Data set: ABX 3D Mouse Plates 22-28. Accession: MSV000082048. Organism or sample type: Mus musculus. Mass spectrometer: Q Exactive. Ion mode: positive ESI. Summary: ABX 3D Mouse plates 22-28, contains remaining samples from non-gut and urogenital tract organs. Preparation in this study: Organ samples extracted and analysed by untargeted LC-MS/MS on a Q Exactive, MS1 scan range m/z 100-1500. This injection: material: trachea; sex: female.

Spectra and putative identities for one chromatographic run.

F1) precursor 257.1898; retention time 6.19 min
(67.0545, 182) C5H7+, (91.0544, 66) C7H7+, (104.1067, 78)
(115.9642, 74), (129.0695, 62) C10H9+, (131.0854, 204) C10H11+
(143.0852, 71) C11H11+, (145.0654, 69) C10H9O+, (145.1010, 400) C11H13+
(157.1013, 58) C12H13+, (159.1169, 223) C12H15+ (loss of C6H10O), (169.1011, 152) C13H13+ (loss of C5H12O)
(171.1171, 57) C13H15+ (loss of C5H10O), (173.0965, 74) C12H13O+ (loss of C6H12), (183.1173, 201) C14H15+ (loss of C4H10O)
(187.1118, 164) C13H15O+ (loss of C5H10), (197.1316, 61) C15H17+ (loss of C3H8O), (201.1276, 64) C14H17O+ (loss of C4H8)
(215.9561, 65), (233.8995, 150), (239.1796, 214) C18H23+ (loss of H2O)
(257.1898, 1000) C18H25O+ precursor
ID: The ion is C18H25O+.

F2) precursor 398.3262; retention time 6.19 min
(60.0812, 119) C3H10N+, (85.0285, 1000) C4H5O2+, (144.1020, 27)
(339.2538, 31), (398.3263, 377) C23H44NO4+ precursor
ID: The ion is C23H44NO4+. Likely class: Fatty Acyls.

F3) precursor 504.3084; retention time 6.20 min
(62.0604, 666) C2H8NO+, (67.0546, 288) C5H7+, (79.0544, 113) C6H7+
(81.0699, 311) C6H9+, (86.0965, 70) C5H12N+, (88.0392, 82) C3H6NO2+
(91.0542, 93) C7H7+, (93.0699, 249) C7H9+, (95.0854, 415) C7H11+
(104.1068, 499) C5H14NO+, (105.0693, 74) C8H9+, (107.0854, 81) C8H11+
(109.1010, 98) C8H13+, (121.1011, 87) C9H13+, (145.1017, 69) C11H13+
(184.0733, 524) C5H15NO4P+, (191.1792, 71) C14H23+, (271.9814, 86)
(273.9782, 73), (332.2929, 97), (363.2889, 1000) C23H39O3+
(364.2932, 117)
ID: The ion is C25H47NO7P+. Likely class: Glycerophospholipids.

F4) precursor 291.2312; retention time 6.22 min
(67.0546, 245) C5H7+, (79.0544, 253) C6H7+, (81.0700, 352) C6H9+
(93.0699, 521) C7H9+, (95.0855, 270) C7H11+, (107.0855, 362) C8H11+
(119.0855, 200) C9H11+, (121.1012, 435) C9H13+, (123.0806, 135) C8H11O+
(133.1013, 214) C10H13+, (135.1167, 536) C10H15+, (147.1167, 303) C11H15+
(149.1325, 407) C11H17+, (161.1325, 212) C12H17+, (163.1478, 179) C12H19+
(171.1168, 151), (175.1481, 192) C13H19+, (189.1270, 141) C13H17O+
(217.1953, 322) C16H25+ (loss of C3H6O2), (241.1950, 215) C18H25+ (loss of CH6O2), (259.2053, 299) C18H27O+ (loss of CH4O)
(291.2309, 1000) C19H31O2+ precursor
ID: The ion is C19H31O2+.

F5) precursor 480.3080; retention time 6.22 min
(55.0547, 53) C4H7+, (57.0340, 61) C3H5O+, (57.0703, 75) C4H9+
(67.0545, 71) C5H7+, (69.0702, 154) C5H9+, (71.0858, 43) C5H11+
(81.0700, 110) C6H9+, (83.0856, 144) C6H11+, (85.1013, 27)
(86.0964, 45), (93.0698, 55) C7H9+, (95.0855, 126) C7H11+
(97.1012, 97) C7H13+, (107.0853, 39), (109.1011, 66) C8H13+
(111.1167, 33), (121.1011, 94) C9H13+, (123.1168, 25)
(135.1168, 69) C10H15+, (149.1326, 37), (339.2894, 1000) C21H39O3+
(340.2930, 98)
ID: Fragments are those of a lysophosphatidylethanolamine. Mass fits LPE 18:1, C23H46NO7P, as [M+H]+.

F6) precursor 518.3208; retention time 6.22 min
(86.0964, 162) C5H12N+, (104.1069, 1000) C5H14NO+, (105.1101, 22)
(146.9816, 157) C2H5NaO4P+, (313.2729, 71) C19H37O3+, (459.2478, 315) C21H41NaO7P+ (loss of C3H9N)
(460.2508, 35), (518.3215, 64) C24H50NNaO7P+ precursor
ID: C24H50NO7P, seen as [M+Na]+: LPC 16:0. Branching and the place of the chain on the backbone are not determined. (lysophosphatidylcholine)

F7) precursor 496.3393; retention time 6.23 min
(60.0812, 73) C3H10N+, (86.0965, 229) C5H12N+, (87.0997, 60)
(104.1069, 1000) C5H14NO+, (105.1103, 278), (106.1116, 20)
(124.9997, 93) C2H6O4P+, (184.0732, 995) C5H15NO4P+, (185.0768, 310)
(186.0776, 92), (314.2766, 21), (479.3322, 42)
(480.3342, 23)
ID: [M+H]+ of LPC 16:0, C24H50NO7P (rule-based lipid annotation).

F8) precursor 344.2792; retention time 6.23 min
(55.0547, 114) C4H7+, (67.0546, 122) C5H7+, (69.0703, 70) C5H9+
(71.0858, 289) C5H11+, (79.0543, 82) C6H7+, (81.0700, 125) C6H9+
(83.0856, 148) C6H11+, (93.0700, 120) C7H9+, (97.1012, 662) C7H13+
(99.0805, 332) C6H11O+, (107.0856, 260) C8H11+, (109.1012, 87) C8H13+
(125.0961, 929) C8H13O+, (135.0805, 240) C9H11O+, (151.1119, 84) C10H15O+
(153.0910, 256) C9H13O2+, (157.1219, 94) C9H17O2+, (161.1327, 88) C12H17+
(203.1278, 1000) C10H19O4+, (277.2160, 495) C18H29O2+ (loss of CH9NO2), (291.2310, 90) C19H31O2+ (loss of 2 H2O + NH3)
(309.2424, 169) C19H33O3+ (loss of H2O + NH3)
ID: The ion is C19H38NO4+. Likely class: Fatty Acyls.

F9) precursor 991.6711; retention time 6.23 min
(60.0812, 37), (86.0965, 162) C5H12N+, (104.1069, 1000) C5H14NO+
(124.9997, 41) C2H6O4P+, (184.0733, 973) C5H15NO4P+, (185.0765, 22)
(478.3284, 77) C24H49NO6P+, (496.3398, 416) C24H51NO7P+, (497.3425, 40)
ID: The ion is C48H101N2O14P2+. Likely class: Glycerophospholipids.

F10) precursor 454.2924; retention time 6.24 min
(57.0704, 139) C4H9+, (62.0604, 267) C2H8NO+, (71.0857, 86) C5H11+
(81.0700, 50) C6H9+, (83.0857, 25), (85.1012, 68) C6H13+
(95.0855, 39), (104.1069, 69), (109.1010, 46) C8H13+
(155.0103, 84) C3H8O5P+, (184.0727, 37), (282.2798, 91) C18H36NO+
(313.2732, 1000) C19H37O3+, (314.2758, 107), (393.2383, 25)
ID: Level 3: LPE 16:0 | C21H44NO7P | [M+H]+.

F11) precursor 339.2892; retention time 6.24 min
(55.0547, 180) C4H7+, (57.0340, 217) C3H5O+, (57.0704, 187) C4H9+
(67.0546, 204) C5H7+, (69.0702, 461) C5H9+, (71.0858, 103) C5H11+
(79.0545, 101) C6H7+, (81.0700, 354) C6H9+, (83.0856, 390) C6H11+
(85.1013, 62) C6H13+, (93.0699, 166) C7H9+, (95.0855, 370) C7H11+
(97.0647, 63) C6H9O+, (97.1012, 274) C7H13+, (107.0855, 123) C8H11+
(109.1011, 177) C8H13+, (111.0803, 48) C7H11O+, (111.1167, 79) C8H15+
(121.1011, 235) C9H13+, (135.1168, 185) C10H15+, (149.1326, 89) C11H17+
(339.2894, 1000) C21H39O3+ precursor
ID: The ion is C21H39O3+. Likely class: Glycerolipids.

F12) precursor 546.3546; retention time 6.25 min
(60.0813, 55) C3H10N+, (86.0965, 205) C5H12N+, (104.1069, 776) C5H14NO+
(124.9998, 62) C2H6O4P+, (184.0733, 1000) C5H15NO4P+, (185.0768, 24)
(528.3436, 24), (546.3563, 60) C28H53NO7P+ precursor
ID: Level 3: LPC 20:3 | C28H52NO7P | [M+H]+. The chain is known only by its carbons and double bonds.
